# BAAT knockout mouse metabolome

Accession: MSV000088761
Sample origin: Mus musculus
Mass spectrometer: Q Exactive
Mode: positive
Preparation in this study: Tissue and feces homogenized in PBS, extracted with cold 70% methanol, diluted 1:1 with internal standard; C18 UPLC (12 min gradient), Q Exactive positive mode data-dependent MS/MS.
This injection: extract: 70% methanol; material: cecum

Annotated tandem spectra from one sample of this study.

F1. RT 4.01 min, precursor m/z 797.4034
[70.065, 100%][C4H8N+] [583.271, 57%][C25H39N6O10+] [169.097, 32%][C8H13N2O2+] [141.102, 21%][C7H13N2O+] [84.044, 16%][C4H6NO+] [72.081, 14%][C4H10N+] [215.139, 14%][C10H19N2O3+] [86.096, 14%][C5H12N+] [102.055, 14%][C4H8NO2+] [116.070, 7%][C5H10NO2+] [268.165, 7%][C13H22N3O3+] [555.275, 5%] [482.297, 5%] [169.061, 5%][C7H9N2O3+] [227.102, 5%][C10H15N2O4+] [130.050, 5%][C5H8NO3+] [115.087, 5%][C5H11N2O+] [136.076, 5%][C8H10NO+]
Best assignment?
C35H57N8O13+; most likely C35H56N8O13 as [M+H]+. No structure assigned.

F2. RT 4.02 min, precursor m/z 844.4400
[70.065, 100%][C4H8N+] [557.292, 27%] [84.044, 26%][C4H6NO+] [86.096, 25%][C5H12N+] [199.107, 18%][C9H15N2O3+] [227.102, 18%][C10H15N2O4+] [173.128, 18%][C8H17N2O2+] [355.160, 15%] [101.071, 14%][C4H9N2O+] [157.097, 10%][C7H13N2O2+] [129.066, 8%][C5H9N2O2+] [102.055, 8%][C4H8NO2+] [644.323, 7%] [197.128, 7%][C10H17N2O2+] [755.392, 7%][C33H55N8O12+ (loss of C3H7NO2)] [185.092, 7%][C8H13N2O3+] [60.045, 6%][C2H6NO+] [844.439, 6%][C36H62N9O14+ precursor]
Best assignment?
C36H62N9O14+; most likely C36H61N9O14 as [M+H]+. No structure assigned. Class: Polypeptides.

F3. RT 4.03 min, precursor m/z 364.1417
[122.027, 100%][C3H8NO2S+] [364.142, 78%][C15H26NO7S+ precursor] [120.081, 69%][C8H10N+] [229.089, 59%][C11H17O3S+] [225.112, 39%][C12H17O4+] [72.081, 37%][C4H10N+] [76.021, 37%][C2H6NS+] [328.121, 37%][C15H22NO5S+ (loss of 2 H2O)] [282.115, 32%][C14H20NO3S+ (loss of CH6O4)] [109.028, 26%][C6H5O2+] [202.017, 26%][C7H8NO4S+] [70.065, 22%][C4H8N+] [219.149, 21%] [133.101, 20%][C10H13+] [55.054, 18%][C4H7+] [161.096, 17%][C11H13O+] [247.144, 15%] [189.091, 14%][C12H13O2+]
Identity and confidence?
C15H26NO7S+; most likely C15H25NO7S as [M+H]+. No structure assigned.

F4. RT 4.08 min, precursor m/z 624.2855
[209.153, 100%][C13H21O2+] [97.028, 34%][C5H5O2+] [70.065, 31%] [69.034, 29%][C4H5O+] [85.028, 29%][C4H5O2+] [86.096, 26%] [133.101, 25%][C10H13+] [109.101, 22%][C8H13+] [105.018, 21%][C3H5O4+] [191.143, 20%][C13H19O+] [120.081, 19%] [173.132, 17%][C13H17+] [107.086, 16%][C8H11+] [127.039, 16%][C6H7O3+] [227.164, 14%][C13H23O3+] [167.143, 14%][C11H19O+] [121.101, 13%][C9H13+] [95.049, 13%][C6H7O+]
Which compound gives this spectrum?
Ion formula C27H46NO15+; adduct and structure open.

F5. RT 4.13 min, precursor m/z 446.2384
[258.123, 100%][C14H16N3O2+] [99.055, 88%][C4H7N2O+] [187.086, 80%][C11H11N2O+] [132.081, 59%][C9H10N+] [159.092, 53%][C10H11N2+] [230.128, 47%][C13H16N3O+] [86.096, 47%][C5H12N+] [130.065, 41%][C9H8N+] [120.081, 34%][C8H10N+] [329.160, 23%][C17H21N4O3+] [271.059, 21%][C15H11O5+] [170.060, 21%][C11H8NO+] [72.081, 20%][C4H10N+] [189.123, 19%][C8H17N2O3+] [158.084, 16%][C10H10N2+•] [212.103, 15%][C9H14N3O3+] [71.060, 14%][C3H7N2+] [118.086, 13%][C5H12NO2+]
Which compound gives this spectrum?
C22H32N5O5+; most likely C22H31N5O5 as [M+H]+. No structure assigned.
Possible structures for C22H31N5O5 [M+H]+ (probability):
CC(N)C(=O)NC(Cc1c[nH]c2ccccc12)C(=O)NC(C)C(=O)NC(C(=O)O)C(C)C (in silico) 21%
something else 79%

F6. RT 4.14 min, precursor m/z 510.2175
[207.101, 100%][C12H15O3+] [161.096, 75%][C11H13O+] [70.065, 67%] [165.091, 65%][C10H13O2+] [189.091, 58%][C12H13O2+] [137.096, 54%][C9H13O+] [86.096, 50%] [225.112, 46%][C12H17O4+] [120.081, 40%] [109.101, 30%][C8H13+] [110.071, 30%] [85.028, 19%][C4H5O2+] [72.081, 19%] [107.049, 16%][C7H7O+] [84.081, 15%] [147.080, 14%][C10H11O+] [133.101, 14%][C10H13+] [281.139, 14%][C15H21O5+]
Which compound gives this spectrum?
Ion formula C21H36NO13+; adduct and structure open.

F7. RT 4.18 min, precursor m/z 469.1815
[191.081, 100%][C10H11N2O2+] [307.129, 33%][C15H19N2O5+] [325.139, 28%][C15H21N2O6+] [81.033, 26%][C5H5O+] [433.160, 15%][C21H25N2O8+ (loss of 2 H2O)] [99.044, 13%][C5H7O2+] [451.170, 13%][C21H27N2O9+ (loss of H2O)] [109.028, 12%][C6H5O2+] [415.149, 12%][C21H23N2O7+ (loss of 3 H2O)] [69.033, 11%][C4H5O+] [175.086, 11%][C10H11N2O+] [147.092, 9%][C9H11N2+] [173.071, 9%][C10H9N2O+] [349.139, 7%][C17H21N2O6+] [331.128, 7%][C17H19N2O5+] [289.118, 7%][C15H17N2O4+] [71.049, 6%][C4H7O+] [389.171, 5%][C20H25N2O6+ (loss of CH4O4)]
Annotation?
C21H29N2O10+; most likely C21H28N2O10 as [M+H]+. No structure assigned.

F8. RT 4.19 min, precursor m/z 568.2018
[345.133, 100%][C19H21O6+] [327.122, 81%][C19H19O5+] [285.112, 79%][C17H17O4+] [70.065, 48%] [137.060, 37%][C8H9O2+] [253.085, 36%][C16H13O3+] [86.096, 32%] [136.076, 31%] [161.060, 18%][C10H9O2+] [225.091, 16%][C15H13O2+] [110.071, 16%] [167.070, 13%][C9H11O3+] [203.070, 13%][C12H11O3+] [309.112, 13%][C19H17O4+] [221.060, 12%][C15H9O2+] [357.130, 12%] [91.054, 10%][C7H7+] [295.096, 9%][C18H15O4+]
Best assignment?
Ion formula C26H34NO13+; adduct and structure open.

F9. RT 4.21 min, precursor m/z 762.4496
[86.096, 100%][C5H12N+] [762.452, 90%][C36H60N9O9+ precursor] [120.081, 75%][C8H10N+] [70.065, 64%][C4H8N+] [72.081, 36%][C4H10N+] [322.187, 27%] [175.119, 21%][C6H15N4O2+] [185.165, 19%][C10H21N2O+] [84.044, 10%][C4H6NO+] [190.098, 10%][C10H12N3O+] [158.092, 10%][C6H12N3O2+] [116.070, 9%][C5H10NO2+] [213.160, 8%][C11H21N2O2+] [60.056, 7%] [235.108, 7%][C12H15N2O3+] [305.162, 7%] [115.087, 7%][C5H11N2O+] [84.081, 6%][C5H10N+]
What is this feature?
C36H60N9O9+; most likely C36H59N9O9 as [M+H]+. No structure assigned.

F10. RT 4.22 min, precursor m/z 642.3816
[86.096, 100%][C5H12N+] [70.065, 91%][C4H8N+] [187.108, 52%][C8H15N2O3+] [84.044, 50%][C4H6NO+] [438.270, 47%] [196.144, 42%][C10H18N3O+] [83.060, 37%][C4H7N2+] [197.128, 36%][C10H17N2O2+] [456.281, 33%][C21H38N5O6+] [74.060, 32%][C3H8NO+] [325.186, 30%] [101.071, 30%][C4H9N2O+] [225.123, 29%][C11H17N2O3+] [242.150, 27%][C11H20N3O3+] [214.155, 23%][C10H20N3O2+] [343.197, 23%] [110.071, 22%][C5H8N3+] [129.066, 19%][C5H9N2O2+]
What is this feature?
C29H52N7O9+; most likely C29H51N7O9 as [M+H]+. No structure assigned.

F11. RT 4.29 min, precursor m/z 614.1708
[207.065, 100%][C11H11O4+] [86.096, 66%] [175.039, 49%][C10H7O3+] [119.049, 31%][C8H7O+] [147.044, 26%][C9H7O2+] [70.065, 25%] [72.081, 21%] [181.049, 20%][C9H9O4+] [120.081, 16%] [84.044, 12%] [110.071, 11%] [101.071, 10%] [398.239, 6%] [143.118, 6%] [497.306, 6%] [84.081, 5%] [129.102, 5%] [157.134, 4%]
What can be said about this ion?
Ion formula C26H32NO16+; adduct and structure open.

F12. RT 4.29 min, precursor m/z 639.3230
[120.081, 100%][C8H10N+] [86.096, 90%][C5H12N+] [116.071, 84%][C5H10NO2+] [70.065, 77%][C4H8N+] [263.139, 71%][C14H19N2O3+] [295.165, 38%][C15H23N2O4+] [265.154, 35%][C14H21N2O3+] [470.229, 35%][C27H34O7+•] [323.160, 34%][C16H23N2O5+] [200.092, 27%][C9H14NO4+] [152.071, 24%][C8H10NO2+] [251.139, 24%][C13H19N2O3+] [313.175, 22%][C15H25N2O5+] [138.055, 19%][C7H8NO2+] [293.150, 19%][C15H21N2O4+] [86.060, 18%][C4H8NO+] [221.128, 17%][C12H17N2O2+] [218.102, 17%][C9H16NO5+]
What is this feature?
C30H47N4O11+; most likely C30H46N4O11 as [M+H]+. No structure assigned.
Possible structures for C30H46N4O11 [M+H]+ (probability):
CCC(C)C(NC(=O)C(NCC(=O)C(O)C(O)C(O)CO)C(C)O)C(=O)NC(Cc1ccccc1)C(=O)N1CCCC1C(=O)O (in silico) 22%
something else 78%

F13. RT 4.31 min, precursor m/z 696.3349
[70.065, 100%][C4H8N+] [120.081, 39%][C8H10N+] [696.333, 25%][C34H46N7O9+ precursor] [141.102, 18%][C7H13N2O+] [169.097, 14%][C8H13N2O2+] [217.133, 11%][C13H17N2O+] [74.060, 8%][C3H8NO+] [245.128, 5%][C14H17N2O2+] [86.096, 4%][C5H12N+] [417.213, 4%] [531.255, 3%] [316.166, 3%] [216.098, 3%]
Which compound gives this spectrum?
C34H46N7O9+; most likely C34H45N7O9 as [M+H]+. No structure assigned.
Possible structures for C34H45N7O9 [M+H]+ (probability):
CC(N)C(=O)N1CCCC1C(=O)NC(Cc1ccccc1)C(=O)NC(C(=O)NC(CC(N)=O)C(=O)NC(Cc1ccccc1)C(=O)O)C(C)O (in silico) 11%
something else 89%

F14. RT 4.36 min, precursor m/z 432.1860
[239.127, 100%][C13H19O4+] [203.107, 88%][C13H15O2+] [123.044, 68%][C7H7O2+] [221.117, 46%][C13H17O3+] [161.060, 22%][C10H9O2+] [86.096, 21%] [147.044, 13%][C9H7O2+] [85.028, 7%][C4H5O2+] [55.054, 6%][C4H7+] [175.075, 6%][C11H11O2+] [149.060, 6%][C9H9O2+] [173.128, 6%] [189.055, 5%][C11H9O3+] [83.085, 5%][C6H11+] [231.170, 5%] [263.128, 5%][C15H19O4+] [69.070, 4%][C5H9+] [305.138, 4%]
Identity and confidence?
Ion formula C19H30NO10+; adduct and structure open.

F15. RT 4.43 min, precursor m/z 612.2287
[205.086, 100%][C12H13O3+] [173.060, 60%][C11H9O2+] [167.070, 58%][C9H11O3+] [70.065, 52%] [265.107, 51%][C14H17O5+] [235.096, 40%][C13H15O4+] [217.086, 38%][C13H13O3+] [190.062, 34%][C11H10O3+•] [145.065, 30%][C10H9O+] [81.033, 22%][C5H5O+] [401.160, 17%][C22H25O7+] [86.096, 14%] [117.070, 13%][C9H9+] [383.148, 12%][C22H23O6+] [107.049, 12%][C7H7O+] [229.155, 11%] [72.081, 10%] [442.266, 9%]
Identity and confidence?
Ion formula C28H38NO14+; adduct and structure open.

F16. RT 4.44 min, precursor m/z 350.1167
[160.043, 100%][C6H10NO2S+] [114.037, 55%][C5H8NS+] [120.081, 28%][C8H10N+] [106.065, 11%][C7H8N+] [191.081, 8%][C10H11N2O2+] [72.081, 7%][C4H10N+] [191.117, 7%][C11H15N2O+] [87.026, 6%][C4H7S+] [177.102, 6%][C10H13N2O+] [132.102, 6%][C6H14NO2+] [219.113, 4%] [91.054, 4%] [70.065, 4%] [132.081, 3%] [110.071, 3%]
Best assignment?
C16H20N3O4S+; most likely C16H19N3O4S as [M+H]+. No structure assigned.
Possible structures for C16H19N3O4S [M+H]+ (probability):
Ampicillin, CC1(C)SC2C(NC(=O)C(N)c3ccccc3)C(=O)N2C1C(=O)O 30%
CC1(C)SC(C2NC(=O)C(c3ccccc3)NC2=O)NC1C(=O)O 13%
something else 57%

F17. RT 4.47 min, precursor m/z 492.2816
[120.081, 100%][C8H10N+] [72.081, 65%][C4H10N+] [234.123, 50%][C12H16N3O2+] [262.118, 35%][C13H16N3O3+] [130.065, 33%][C9H8N+] [361.186, 33%][C18H25N4O4+] [175.087, 27%][C10H11N2O+] [70.065, 22%][C4H8N+] [86.096, 18%][C5H12N+] [217.097, 13%][C12H13N2O2+] [231.170, 12%][C11H23N2O3+] [172.075, 10%][C11H10NO+] [229.154, 9%][C11H21N2O3+] [98.024, 6%][C4H4NO2+] [87.055, 6%][C3H7N2O+] [104.053, 5%] [302.150, 5%][C16H20N3O3+] [55.054, 5%][C4H7+]
What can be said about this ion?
C24H38N5O6+; most likely C24H37N5O6 as [M+H]+. No structure assigned.
Possible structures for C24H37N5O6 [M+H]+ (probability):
CC(C)CC(NC(=O)C(NC(=O)C(Cc1ccccc1)NC(=O)C(N)CC(N)=O)C(C)C)C(=O)O (in silico) 13%
CCC(C)C(NC(=O)C(NC(=O)C(Cc1ccccc1)NC(=O)C(N)CC(N)=O)C(C)C)C(=O)O (in silico) 5%
something else 82%

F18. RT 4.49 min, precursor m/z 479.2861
[86.096, 100%][C5H12N+] [221.128, 99%][C12H17N2O2+] [120.081, 98%][C8H10N+] [249.123, 77%][C13H17N2O3+] [231.170, 56%][C11H23N2O3+] [101.071, 23%][C4H9N2O+] [74.060, 21%][C3H8NO+] [362.206, 19%][C19H28N3O4+] [176.107, 18%][C11H14NO+] [158.096, 17%][C11H12N+] [56.050, 15%][C3H6N+] [70.065, 14%][C4H8N+] [72.081, 11%][C4H10N+] [84.044, 10%][C4H6NO+] [177.102, 8%][C10H13N2O+] [303.086, 7%] [58.066, 5%][C3H8N+] [84.081, 5%][C5H10N+]
What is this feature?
C24H39N4O6+; most likely C24H38N4O6 as [M+H]+. No structure assigned. Class: Polypeptides.
Possible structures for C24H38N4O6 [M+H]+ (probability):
CC(C)CC(NC(=O)C(Cc1ccccc1)NC(=O)C(N)C(C)O)C(=O)NC(C(=O)O)C(C)C (in silico) 19%
something else 81%

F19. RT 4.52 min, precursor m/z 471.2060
[106.065, 100%][C7H8N+] [120.081, 63%][C8H10N+] [174.058, 55%][C7H12NO2S+] [324.137, 42%] [191.085, 42%] [128.053, 32%][C6H10NS+] [471.204, 24%][C24H31N4O4S+ precursor] [253.133, 18%] [307.110, 10%] [175.086, 10%][C10H11N2O+] [100.039, 9%][C4H6NO2+] [84.081, 9%][C5H10N+] [147.091, 9%][C9H11N2+] [160.043, 8%][C6H10NO2S+] [70.065, 7%][C4H8N+] [189.069, 7%] [86.096, 6%][C5H12N+] [281.129, 6%]
Annotation?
C24H31N4O4S+; most likely C24H30N4O4S as [M+H]+. No structure assigned.
Possible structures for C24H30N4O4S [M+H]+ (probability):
CC1(C)SC(CNC(=O)C(NC(=O)C(N)Cc2ccccc2)c2ccccc2)NC1C(=O)O (in silico) 21%
something else 79%

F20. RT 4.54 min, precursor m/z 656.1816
[207.065, 100%][C11H11O4+] [175.039, 42%][C10H7O3+] [70.065, 31%] [119.049, 30%][C8H7O+] [147.044, 26%][C9H7O2+] [86.096, 20%] [181.049, 7%][C9H9O4+] [120.081, 6%] [84.081, 6%] [159.092, 5%] [110.071, 5%] [72.081, 5%] [551.330, 5%] [276.168, 4%] [173.129, 4%] [157.040, 4%] [179.070, 4%]
Identity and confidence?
Ion formula C28H34NO17+; adduct and structure open. Class: Organooxygen compounds.

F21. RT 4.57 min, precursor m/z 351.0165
[271.060, 100%][C15H11O5+ (loss of SO3)] [351.016, 24%][C15H11O8S+ precursor] [137.023, 13%][C7H5O3+] [225.054, 10%][C14H9O3+] [215.070, 9%][C13H11O3+] [270.052, 7%] [197.059, 6%][C13H9O2+] [253.049, 6%][C15H9O4+ (loss of H2O4S)] [213.054, 4%]
What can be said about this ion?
C15H11O8S+; most likely C15H10O8S as [M+H]+. No structure assigned. Class: Isoflavonoids.

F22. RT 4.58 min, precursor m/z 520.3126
[86.096, 100%][C5H12N+] [271.060, 79%][C15H11O5+] [272.063, 54%][C8H10N5O6+] [120.081, 44%][C8H10N+] [318.181, 23%][C17H24N3O3+] [153.018, 16%][C7H5O4+] [177.102, 15%][C10H13N2O+] [273.075, 11%][C15H13O5+] [205.097, 9%][C11H13N2O2+] [72.081, 8%][C4H10N+] [289.137, 7%] [69.070, 6%][C5H9+] [129.065, 6%][C5H9N2O2+] [70.065, 5%][C4H8N+] [288.134, 5%][C15H18N3O3+] [171.029, 4%][C7H7O5+] [132.081, 4%][C9H10N+] [85.040, 4%][C3H5N2O+]
Identity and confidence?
C26H42N5O6+; most likely C26H41N5O6 as [M+H]+. No structure assigned.

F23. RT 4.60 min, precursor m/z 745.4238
[86.096, 100%][C5H12N+] [120.081, 82%][C8H10N+] [70.065, 66%][C4H8N+] [389.218, 43%] [231.113, 43%][C13H15N2O2+] [186.091, 42%][C12H12NO+] [187.107, 37%][C8H15N2O3+] [84.044, 33%][C4H6NO+] [248.139, 31%][C13H18N3O2+] [230.129, 30%][C13H16N3O+] [83.060, 25%][C4H7N2+] [276.134, 23%][C14H18N3O3+] [745.425, 21%][C36H57N8O9+ precursor] [101.071, 21%][C4H9N2O+] [502.301, 20%] [559.324, 19%] [244.129, 18%][C10H18N3O4+] [127.087, 16%][C6H11N2O+]
Which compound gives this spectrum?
C36H57N8O9+; most likely C36H56N8O9 as [M+H]+. No structure assigned.

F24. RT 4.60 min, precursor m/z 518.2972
[288.134, 100%][C15H18N3O3+] [260.139, 55%][C14H18N3O2+] [72.081, 45%][C4H10N+] [132.081, 44%][C9H10N+] [129.066, 43%][C5H9N2O2+] [159.092, 42%][C10H11N2+] [187.086, 37%][C11H11N2O+] [85.040, 32%][C3H5N2O+] [271.060, 29%][C15H11O5+] [130.065, 24%][C9H8N+] [387.202, 24%][C20H27N4O4+] [74.060, 23%][C3H8NO+] [231.170, 21%][C11H23N2O3+] [86.096, 14%][C5H12N+] [158.084, 12%][C10H10N2+•] [270.146, 9%] [84.044, 9%][C4H6NO+] [170.059, 9%][C11H8NO+]
What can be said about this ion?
C26H40N5O6+; most likely C26H39N5O6 as [M+H]+. No structure assigned.
Possible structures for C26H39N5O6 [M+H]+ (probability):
CC(C)CC(NC(=O)C(NC(=O)C(Cc1c[nH]c2ccccc12)NC(=O)C(N)C(C)O)C(C)C)C(=O)O (in silico) 11%
CCC(C)C(NC(=O)C(NC(=O)C(Cc1c[nH]c2ccccc12)NC(=O)C(N)C(C)O)C(C)C)C(=O)O (in silico) 6%
something else 83%

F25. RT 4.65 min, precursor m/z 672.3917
[86.096, 100%][C5H12N+] [428.213, 29%][C18H30N5O7+] [187.071, 22%][C7H11N2O4+] [541.298, 21%][C24H41N6O8+] [244.092, 18%][C9H14N3O5+] [143.118, 16%][C7H15N2O+] [357.176, 14%] [141.066, 12%][C6H9N2O2+] [157.133, 11%][C8H17N2O+] [513.302, 10%][C23H41N6O7+] [159.076, 10%][C6H11N2O3+] [112.112, 9%][C7H14N+] [329.181, 9%] [171.113, 8%][C8H15N2O2+] [185.128, 8%][C9H17N2O2+] [400.218, 8%] [286.139, 7%][C12H20N3O5+] [311.171, 7%]
What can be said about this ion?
C30H54N7O10+; most likely C30H53N7O10 as [M+H]+. No structure assigned.

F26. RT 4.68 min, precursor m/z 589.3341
[159.092, 100%][C10H11N2+] [86.096, 89%][C5H12N+] [132.081, 41%][C9H10N+] [274.118, 40%][C14H16N3O3+] [157.133, 30%][C8H17N2O+] [246.123, 25%][C13H16N3O2+] [318.181, 22%][C17H24N3O3+] [115.050, 21%][C4H7N2O2+] [440.229, 19%][C23H30N5O4+] [187.087, 19%][C11H11N2O+] [185.128, 18%][C9H17N2O2+] [130.065, 16%][C9H8N+] [144.081, 14%][C10H10N+] [301.154, 14%][C17H21N2O3+] [405.212, 13%][C20H29N4O5+] [272.159, 12%][C12H22N3O4+] [430.243, 9%] [70.065, 9%][C4H8N+]
What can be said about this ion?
C29H45N6O7+; most likely C29H44N6O7 as [M+H]+. No structure assigned.

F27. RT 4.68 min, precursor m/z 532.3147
[70.065, 100%][C4H8N+] [215.139, 93%][C10H19N2O3+] [120.081, 67%][C8H10N+] [86.096, 25%][C5H12N+] [143.118, 17%][C7H15N2O+] [110.071, 16%][C5H8N3+] [362.207, 15%][C19H28N3O4+] [104.053, 10%] [126.022, 9%] [460.251, 8%] [478.260, 6%] [335.236, 6%] [171.113, 5%][C8H15N2O2+] [302.154, 5%] [56.050, 4%][C3H6N+] [75.055, 4%] [318.181, 4%] [156.077, 4%]
Which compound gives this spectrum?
C27H42N5O6+; most likely C27H41N5O6 as [M+H]+. No structure assigned.
Possible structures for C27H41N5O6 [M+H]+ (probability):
CCC(C)C(NC(=O)CN)C(=O)NC(Cc1ccccc1)C(=O)N1CCCC1C(=O)NC(C(=O)O)C(C)C (in silico) 18%
something else 82%

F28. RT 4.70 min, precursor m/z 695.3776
[126.022, 100%][C2H8NO3S+] [480.277, 96%] [462.267, 32%] [498.287, 17%][C26H44NO6S+] [337.252, 17%] [159.117, 15%][C12H15+] [161.132, 11%][C12H17+] [147.117, 9%][C11H15+] [105.070, 8%][C8H9+] [355.262, 8%][C24H35O2+] [81.070, 8%][C6H9+] [133.101, 7%][C10H13+] [95.086, 6%][C7H11+] [319.242, 6%] [119.085, 6%][C9H11+] [93.070, 6%][C7H9+] [107.085, 6%][C8H11+] [145.101, 6%][C11H13+]
Identity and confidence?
C32H59N2O12S+; most likely C32H55NO12S as [M+NH4]+. No structure assigned.

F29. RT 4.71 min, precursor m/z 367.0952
[160.043, 100%][C6H10NO2S+] [105.033, 67%][C7H5O+] [114.037, 38%][C5H8NS+] [128.053, 17%][C6H10NS+] [87.026, 11%][C4H7S+] [174.058, 9%][C7H12NO2S+] [323.105, 8%][C15H19N2O4S+ (loss of CO2)] [70.065, 6%][C4H8N+] [162.055, 6%][C9H8NO2+] [95.049, 6%][C6H7O+] [100.039, 5%][C4H6NO2+] [277.099, 4%] [349.087, 3%] [224.037, 3%]
Which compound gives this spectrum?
C16H19N2O6S+; most likely C16H18N2O6S as [M+H]+. No structure assigned.
Possible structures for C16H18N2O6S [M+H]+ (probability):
CC1(C)SC(C(NC(=O)C(=O)c2ccccc2)C(=O)O)NC1C(=O)O (in silico) 15%
CC1(C)SC(C(=O)C(NC(=O)c2ccccc2)C(=O)O)NC1C(=O)O (in silico) 5%
something else 80%
